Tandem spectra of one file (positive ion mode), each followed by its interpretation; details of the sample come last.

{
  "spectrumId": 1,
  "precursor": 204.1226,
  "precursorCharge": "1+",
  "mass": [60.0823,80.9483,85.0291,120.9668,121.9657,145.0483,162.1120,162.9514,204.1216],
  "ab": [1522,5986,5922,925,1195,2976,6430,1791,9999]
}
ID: Composition C9H18NO4+; not identified further. Confidence 0.98. It comes off at 0.4 min.
Fragment ions: 85.0291 C4H5O2+; 145.0483 C6H9O4+; 162.1120 C7H16NO3+; 204.1216 C9H18NO4+ precursor

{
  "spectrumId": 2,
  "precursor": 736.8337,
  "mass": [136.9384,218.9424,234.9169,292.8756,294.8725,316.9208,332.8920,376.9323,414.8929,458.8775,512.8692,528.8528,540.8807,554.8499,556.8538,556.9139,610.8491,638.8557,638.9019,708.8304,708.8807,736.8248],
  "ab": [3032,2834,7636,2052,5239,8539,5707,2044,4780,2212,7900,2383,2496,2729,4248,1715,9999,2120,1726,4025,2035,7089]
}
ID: Unknown. It comes off at 0.4 min.

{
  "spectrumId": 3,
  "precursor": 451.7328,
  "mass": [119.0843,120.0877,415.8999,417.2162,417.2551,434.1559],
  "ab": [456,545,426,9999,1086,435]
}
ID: No confident match or formula. It comes off at 0.6 min.

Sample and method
Species: Mus musculus
Study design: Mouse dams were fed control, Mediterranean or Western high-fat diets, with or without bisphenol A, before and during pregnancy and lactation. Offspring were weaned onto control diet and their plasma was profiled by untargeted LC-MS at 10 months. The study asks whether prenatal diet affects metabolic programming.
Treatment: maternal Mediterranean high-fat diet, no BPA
Material: plasma
Time: 10 months
Study: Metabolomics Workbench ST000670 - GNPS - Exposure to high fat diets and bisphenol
